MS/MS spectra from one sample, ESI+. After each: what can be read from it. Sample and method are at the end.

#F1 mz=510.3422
strong (>30%): 85.0649 [C5H9O+] 93.0699 [C7H9+] 95.0491 [C6H7O+] 95.0856 [C7H11+] 107.0856 [C8H11+] 109.0649 [C7H9O+] 111.0805 [C7H11O+] 121.1012 123.0804 125.0962 153.0910 159.1168 [C12H15+] 167.1067 251.1643 [C15H23O3+]
Which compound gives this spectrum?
Ion C28H48NO7+, likely [M+NH4]+ of C28H44O7; structure open. RT = 649 s

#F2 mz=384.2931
strong (>30%): 81.0701 [C6H9+] 93.0700 [C7H9+] 95.0856 [C7H11+] 107.0856 [C8H11+] 109.1012 [C8H13+] 111.0806 [C7H11O+] 121.1013 125.0962 133.1015 147.1171 [C11H15+] 245.2268 [C18H29+] 263.2374 [C18H31O+] 280.2635 [C18H34NO+] 384.2935 [C22H42NO2S+ precursor]
Which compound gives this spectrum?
Ion C22H42NO2S+; neutral C22H41NO2S, RDBE 3; structure open. RT = 651 s

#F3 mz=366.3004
strong (>30%): 130.1591 [C8H20N+] 310.2379 [C18H32NO3+ (loss of C4H8)] 366.3016 [C22H40NO3+ precursor]
medium (5-30%): 125.0234 [C6H5O3+] 153.0911 167.1434 [C11H19O+] 181.0861 [C10H13O3+] 254.1758 [C14H24NO3+]
weak (<5%): 156.1385 209.1530 210.1487 237.1484
Which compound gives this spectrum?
Ion C22H40NO3+, likely [M+H]+ of C22H39NO3; structure open. RT = 664 s

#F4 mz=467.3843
strong (>30%): 151.0755 [C9H11O2+] 169.0861 [C9H13O3+] 282.2794 [C18H36NO+]
medium (5-30%): 81.0701 [C6H9+] 83.0857 [C6H11+] 85.0649 [C5H9O+] 95.0857 [C7H11+] 121.1013 123.0804 125.0599 154.1227 [C9H16NO+] 171.1493 [C9H19N2O+] 247.2421 [C18H31+] 265.2527 [C18H33O+]
Which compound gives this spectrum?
Best ion formula, uncertain: C27H51N2O4+. RT = 679 s

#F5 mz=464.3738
strong (>30%): 125.0599 139.0755 [C8H11O2+] 165.0912 183.1018 [C10H15O3+] 283.2635 [C18H35O2+]
medium (5-30%): 81.0701 [C6H9+] 83.0494 [C5H7O+] 85.0650 [C5H9O+] 93.0699 [C7H9+] 95.0856 [C7H11+] 97.0649 [C6H9O+] 123.0806 147.0805 [C10H11O+] 182.1178 [C10H16NO2+]
What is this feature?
Best ion formula, uncertain: C28H50NO4+. RT = 683 s

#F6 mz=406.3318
strong (>30%): 99.0442 [C5H7O2+] 142.0864 [C7H12NO2+]
medium (5-30%): 79.0544 [C6H7+] 81.0702 [C6H9+] 96.0809 [C6H10N+] 124.0759 [C7H10NO+] 125.0597 292.2639 [C19H34NO+]
weak (<5%): 87.0444 [C4H7O2+] 95.0855 [C7H11+] 107.0856 109.1012 126.0914 371.2975
Best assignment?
The ion is C25H44NO3+. RT = 683 s

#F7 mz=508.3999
strong (>30%): 85.0649 [C5H9O+] 149.0964 163.1118 [C11H15O+] 167.1068 183.1017 [C10H15O3+] 191.1070 [C12H15O2+] 209.1175 [C12H17O3+] 227.1280 [C12H19O4+]
medium (5-30%): 95.0854 [C7H11+] 107.0856 [C8H11+] 109.0647 [C7H9O+] 121.1014 123.0805 145.1010 [C11H13+]
What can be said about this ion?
The ion is C30H54NO5+. RT = 687 s

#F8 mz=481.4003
strong (>30%): 165.0912 183.1017 [C10H15O3+]
medium (5-30%): 93.0700 [C7H9+] 123.0805 125.0598 137.0962 154.1228 [C9H16NO+] 155.1067 [C9H15O2+]
weak (<5%): 95.0856 [C7H11+] 97.0649 109.1014 147.0805 164.1072 282.2787
What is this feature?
Best ion formula, uncertain: C28H53N2O4+. This ion alone may not settle the call. RT = 694 s

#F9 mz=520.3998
strong (>30%): 95.0492 [C6H7O+] 221.1174 [C13H17O3+] 239.1279 [C13H19O4+]
medium (5-30%): 93.0700 [C7H9+] 99.0441 [C5H7O2+] 157.1014 [C12H13+] 161.0962 [C11H13O+] 175.1120 [C12H15O+] 179.1063 [C11H15O2+] 193.1224 [C12H17O2+] 195.1014 [C11H15O3+] 203.1067 [C13H15O2+] 238.1441 [C13H20NO3+] 520.3974 [C31H54NO5+ precursor]
Best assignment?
Best ion formula, uncertain: C31H54NO5+. RT = 701 s

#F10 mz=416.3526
strong (>30%): 134.0965 [C9H12N+]
medium (5-30%): 85.0650 [C5H9O+] 107.0856 [C8H11+] 117.0700 [C9H9+] 152.1071 [C9H14NO+] 167.1069
weak (<5%): 109.0648 [C7H9O+] 135.0804 149.0963 185.1175
Which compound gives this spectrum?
Best ion formula, uncertain: C27H46NO2+. Possibly formed in the source. RT = 705 s

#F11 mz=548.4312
strong (>30%): 99.0441 [C5H7O2+] 205.1224 [C13H17O2+] 223.1330 [C13H19O3+] 231.1382 [C15H19O2+] 249.1489 [C15H21O3+]
medium (5-30%): 85.0650 [C5H9O+] 109.0649 [C7H9O+] 135.0806 145.1012 [C11H13+] 149.0959 173.0965 [C12H13O+] 189.1273 [C13H17O+] 191.1069 [C12H15O2+] 267.1595 [C15H23O4+]
Annotation?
The ion is C33H58NO5+. RT = 706 s

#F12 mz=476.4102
strong (>30%): 81.0701 [C6H9+] 85.0649 [C5H9O+] 101.0598 [C5H9O2+] 135.1169 [C10H15+] 149.1328 [C11H17+] 151.1119 [C10H15O+] 159.1171 [C12H15+] 177.1275 [C12H17O+] 195.1382 [C12H19O2+]
medium (5-30%): 93.0702 [C7H9+] 95.0857 [C7H11+] 107.0857 [C8H11+] 109.0651 [C7H9O+] 133.1013
Best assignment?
Best ion formula, uncertain: C30H54NO3+. RT = 730 s

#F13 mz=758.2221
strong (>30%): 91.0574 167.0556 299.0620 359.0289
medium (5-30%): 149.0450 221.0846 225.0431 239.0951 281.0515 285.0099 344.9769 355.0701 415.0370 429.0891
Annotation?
No annotation. RT = 734 s

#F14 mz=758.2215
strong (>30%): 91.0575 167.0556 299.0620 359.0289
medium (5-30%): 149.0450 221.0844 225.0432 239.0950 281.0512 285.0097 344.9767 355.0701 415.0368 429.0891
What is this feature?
No annotation. RT = 740 s

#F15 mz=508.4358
strong (>30%): 123.0805 135.1169 [C10H15+] 163.1483 [C12H19+] 191.1431 [C13H19O+] 209.1538 [C13H21O2+]
medium (5-30%): 85.0286 [C4H5O2+] 85.0650 [C5H9O+] 93.0700 [C7H9+] 95.0856 [C7H11+] 107.0856 [C8H11+] 121.1013 149.1326 [C11H17+] 173.1326 [C13H17+] 227.1644 [C13H23O3+]
Annotation?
The ion is C31H58NO4+. RT = 746 s

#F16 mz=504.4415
strong (>30%): 148.1122 [C10H14N+] 149.0963 166.1227 [C10H16NO+] 199.1329 [C11H19O3+]
medium (5-30%): 85.0648 [C5H9O+] 107.0855 [C8H11+] 108.0809 [C7H10N+] 109.0649 [C7H9O+] 121.1012 131.0856 [C10H11+] 167.1069 205.1226 [C13H17O2+] 338.3427 [C22H44NO+] 486.4308 [C32H56NO2+ (loss of H2O)]
Which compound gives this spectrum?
The ion is C32H58NO3+. RT = 747 s

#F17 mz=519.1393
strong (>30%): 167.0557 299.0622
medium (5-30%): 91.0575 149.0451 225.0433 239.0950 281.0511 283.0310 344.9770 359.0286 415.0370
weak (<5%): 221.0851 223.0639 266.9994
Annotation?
No confident match or formula. RT = 754 s

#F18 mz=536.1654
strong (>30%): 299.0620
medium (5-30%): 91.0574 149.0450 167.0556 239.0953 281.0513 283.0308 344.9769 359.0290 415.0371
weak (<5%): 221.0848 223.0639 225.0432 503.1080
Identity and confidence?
Unassigned. RT = 761 s

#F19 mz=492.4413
strong (>30%): 154.1228 [C9H16NO+] 172.1333 [C9H18NO2+] 492.4442 [C31H58NO3+ precursor]
medium (5-30%): 95.0857 [C7H11+] 109.1014 [C8H13+] 111.0805 [C7H11O+] 210.1853 [C13H24NO+] 357.1466 456.4207 [C31H54NO+ (loss of 2 H2O)] 457.4047 [C31H53O2+ (loss of H2O + NH3)] 474.4317 [C31H56NO2+ (loss of H2O)]
weak (<5%): 81.0701 [C6H9+] 91.0542 137.0961
What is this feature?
Best ion formula, uncertain: C31H58NO3+. RT = 766 s

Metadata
Source given for the study: environmental samples
Mass spectrometer: Q Exactive
Study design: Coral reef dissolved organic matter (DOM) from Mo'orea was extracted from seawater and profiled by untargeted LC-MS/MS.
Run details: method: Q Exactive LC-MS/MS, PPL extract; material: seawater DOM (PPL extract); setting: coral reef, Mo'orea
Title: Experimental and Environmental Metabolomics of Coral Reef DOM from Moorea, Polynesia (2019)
